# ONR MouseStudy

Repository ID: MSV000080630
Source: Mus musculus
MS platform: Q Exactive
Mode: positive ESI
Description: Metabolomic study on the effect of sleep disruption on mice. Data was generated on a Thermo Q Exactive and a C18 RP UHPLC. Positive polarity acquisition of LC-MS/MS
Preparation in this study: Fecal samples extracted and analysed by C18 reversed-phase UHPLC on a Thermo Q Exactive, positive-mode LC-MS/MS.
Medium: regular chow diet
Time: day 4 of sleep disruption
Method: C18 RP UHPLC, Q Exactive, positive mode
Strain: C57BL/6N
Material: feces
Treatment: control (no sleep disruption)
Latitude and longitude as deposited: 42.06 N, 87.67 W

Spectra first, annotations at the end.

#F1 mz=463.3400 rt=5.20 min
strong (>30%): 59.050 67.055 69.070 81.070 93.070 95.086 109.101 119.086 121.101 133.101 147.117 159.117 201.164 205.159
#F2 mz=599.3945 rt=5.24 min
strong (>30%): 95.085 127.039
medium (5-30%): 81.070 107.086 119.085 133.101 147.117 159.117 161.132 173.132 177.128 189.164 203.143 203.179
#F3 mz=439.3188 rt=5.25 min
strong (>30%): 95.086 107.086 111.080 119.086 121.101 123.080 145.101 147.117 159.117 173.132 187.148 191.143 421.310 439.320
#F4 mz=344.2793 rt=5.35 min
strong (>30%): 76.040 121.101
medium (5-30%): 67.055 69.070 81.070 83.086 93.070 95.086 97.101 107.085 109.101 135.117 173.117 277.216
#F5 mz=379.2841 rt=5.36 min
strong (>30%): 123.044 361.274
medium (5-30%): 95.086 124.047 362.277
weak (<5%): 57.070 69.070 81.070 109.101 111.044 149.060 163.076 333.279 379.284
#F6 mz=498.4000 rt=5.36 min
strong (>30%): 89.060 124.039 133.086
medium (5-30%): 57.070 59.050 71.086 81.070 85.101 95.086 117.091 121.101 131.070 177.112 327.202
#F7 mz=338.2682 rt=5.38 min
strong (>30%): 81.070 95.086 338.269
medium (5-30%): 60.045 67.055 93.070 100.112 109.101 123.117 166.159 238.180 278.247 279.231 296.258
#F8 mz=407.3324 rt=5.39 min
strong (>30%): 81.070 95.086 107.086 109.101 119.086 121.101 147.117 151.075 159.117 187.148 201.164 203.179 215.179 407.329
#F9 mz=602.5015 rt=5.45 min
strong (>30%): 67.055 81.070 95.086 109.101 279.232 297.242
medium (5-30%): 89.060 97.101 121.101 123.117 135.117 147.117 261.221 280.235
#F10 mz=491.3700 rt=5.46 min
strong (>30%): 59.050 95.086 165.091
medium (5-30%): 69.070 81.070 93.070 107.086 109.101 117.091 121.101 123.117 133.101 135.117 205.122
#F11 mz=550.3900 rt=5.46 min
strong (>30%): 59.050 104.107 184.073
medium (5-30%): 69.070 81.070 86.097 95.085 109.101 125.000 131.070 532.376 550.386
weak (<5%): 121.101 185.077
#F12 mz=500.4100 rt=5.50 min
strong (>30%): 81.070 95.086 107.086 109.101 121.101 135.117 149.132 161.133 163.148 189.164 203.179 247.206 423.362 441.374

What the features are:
F1 (463.3400): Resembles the [M+H]+ spectrum of 5-[5-(acetyloxymethyl)-1,2,4a-trimethyl-7-oxo-3,4,8,8a-tetrahydro-2H-naphthalen-1-yl]-3-methylpentanoic acid (CC(=O)OCC1=CC(=O)CC2C1(C)CCC(C)C2(C)CCC(C)CC(=O)O, m/z 379.2479); the precursor differs by +C6H12. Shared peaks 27, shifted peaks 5. Likely C28H46O5, observed as [M+H]+. The scaffold is a hypothesis.
Annotated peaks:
- 205.159 = C14H21O+
- 201.164 = C15H21+
- 159.117 = C12H15+
- 147.117 = C11H15+
- 133.101 = C10H13+
- 119.086 = C9H11+
- 109.101 = C8H13+
- 95.086 = C7H11+
- 93.070 = C7H9+
- 81.070 = C6H9+
- 69.070 = C5H9+
- 67.055 = C5H7+
F2 (599.3945): Ion C36H55O7+, likely [M+H]+ of C36H54O7; structure open.
Annotated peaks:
- 203.179 = C15H23+
- 203.143 = C14H19O+
- 189.164 = C14H21+
- 177.128 = C12H17O+
- 173.132 = C13H17+
- 161.132 = C12H17+
- 159.117 = C12H15+
- 147.117 = C11H15+
- 133.101 = C10H13+
- 127.039 = C6H7O3+
- 119.085 = C9H11+
- 107.086 = C8H11+
- 95.085 = C7H11+
- 81.070 = C6H9+
F3 (439.3188): Level 3: related to the [M+H-H2O]+ ion of a known compound, CC(=CCCC(C)C1CCC2(C)C3=CCC4C(C)(C)C(=O)CCC4(C)C3CCC12C)C(=O)O, with +O -CH2 (+1.9793 Da). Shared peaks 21, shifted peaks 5. Ion formula C29H43O3+. The formula is firmer than the structure.
Annotated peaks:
- 439.320 = precursor
- 191.143 = C13H19O+
- 187.148 = C14H19+
- 173.132 = C13H17+
- 159.117 = C12H15+
- 147.117 = C11H15+
- 145.101 = C11H13+
- 123.080 = C8H11O+
- 119.086 = C9H11+
- 111.080 = C7H11O+
- 107.086 = C8H11+
- 95.086 = C7H11+
F4 (344.2793): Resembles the [M+H]+ spectrum of 3-hydroxyhexadecanoyl glycine (CCCCCCCCCCCCCC(O)CC(=O)NCC(=O)O, m/z 330.2639); the precursor differs by +CH2. (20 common, 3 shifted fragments) That gives C19H37NO4 ([M+H]+). The scaffold is a hypothesis.
Annotated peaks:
- 135.117 = C10H15+
- 109.101 = C8H13+
- 107.085 = C8H11+
- 97.101 = C7H13+
- 95.086 = C7H11+
- 93.070 = C7H9+
- 83.086 = C6H11+
- 81.070 = C6H9+
- 76.040 = C2H6NO2+
- 69.070 = C5H9+
- 67.055 = C5H7+
F5 (379.2841): Ion formula C23H39O4+; adduct and structure open.
Annotated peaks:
- 379.284 = precursor
- 361.274 = C23H37O3+ (H2O lost)
- 333.279 = C22H37O2+ (CH2O2 lost)
- 123.044 = C7H7O2+
- 95.086 = C7H11+
- 81.070 = C6H9+
F6 (498.4000): Ion formula C25H56NO8+; adduct and structure open. Likely class: Organooxygen compounds.
Annotated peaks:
- 327.202 = C14H31O8+
- 177.112 = C8H17O4+
- 133.086 = C6H13O3+
- 131.070 = C6H11O3+
- 117.091 = C6H13O2+
- 95.086 = C7H11+
- 89.060 = C4H9O2+
- 85.101 = C6H13+
- 81.070 = C6H9+
- 71.086 = C5H11+
- 59.050 = C3H7O+
- 57.070 = C4H9+
F7 (338.2682): Ion formula C20H36NO3+; adduct and structure open.
Annotated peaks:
- 338.269 = precursor
- 296.258 = C18H34NO2+ (C2H2O lost)
- 279.231 = C18H31O2+ (C2H5NO lost)
- 278.247 = C18H32NO+ (C2H4O2 lost)
- 238.180 = C14H24NO2+
- 166.159 = C11H20N+
- 123.117 = C9H15+
- 109.101 = C8H13+
- 100.112 = C6H14N+
- 95.086 = C7H11+
- 93.070 = C7H9+
- 81.070 = C6H9+
- 67.055 = C5H7+
- 60.045 = C2H6NO+
F8 (407.3324): Ion formula C29H43O+; adduct and structure open.
Annotated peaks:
- 407.329 = precursor
- 215.179 = C16H23+
- 203.179 = C15H23+
- 201.164 = C15H21+
- 187.148 = C14H19+
- 159.117 = C12H15+
- 147.117 = C11H15+
- 119.086 = C9H11+
- 109.101 = C8H13+
- 107.086 = C8H11+
- 95.086 = C7H11+
- 81.070 = C6H9+
F9 (602.5015): Ion C34H68NO7+, likely [M+NH4]+ of C34H64O7; structure open.
Annotated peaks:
- 297.242 = C18H33O3+
- 279.232 = C18H31O2+
- 261.221 = C18H29O+
- 147.117 = C11H15+
- 135.117 = C10H15+
- 123.117 = C9H15+
- 109.101 = C8H13+
- 97.101 = C7H13+
- 95.086 = C7H11+
- 81.070 = C6H9+
- 67.055 = C5H7+
F10 (491.3700): Best ion formula, uncertain: C30H51O5+.
Annotated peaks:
- 205.122 = C13H17O2+
- 165.091 = C10H13O2+
- 135.117 = C10H15+
- 133.101 = C10H13+
- 123.117 = C9H15+
- 117.091 = C6H13O2+
- 109.101 = C8H13+
- 107.086 = C8H11+
- 95.086 = C7H11+
- 93.070 = C7H9+
- 81.070 = C6H9+
- 69.070 = C5H9+
- 59.050 = C3H7O+
F11 (550.3900): Ion formula C28H57NO7P+; adduct and structure open. Likely class: Glycerophospholipids.
Annotated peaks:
- 550.386 = precursor
- 532.376 = C28H55NO6P+ (H2O lost)
- 184.073 = C5H15NO4P+
- 131.070 = C6H11O3+
- 125.000 = C2H6O4P+
- 109.101 = C8H13+
- 104.107 = C5H14NO+
- 95.085 = C7H11+
- 86.097 = C5H12N+
- 81.070 = C6H9+
- 69.070 = C5H9+
- 59.050 = C3H7O+
F12 (500.4100): Best ion formula, uncertain: C32H54NO3+.
Annotated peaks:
- 441.374 = C30H49O2+ (C2H5NO lost)
- 423.362 = C30H47O+ (C2H7NO2 lost)
- 247.206 = C17H27O+
- 203.179 = C15H23+
- 189.164 = C14H21+
- 163.148 = C12H19+
- 161.133 = C12H17+
- 149.132 = C11H17+
- 135.117 = C10H15+
- 109.101 = C8H13+
- 107.086 = C8H11+
- 95.086 = C7H11+
- 81.070 = C6H9+
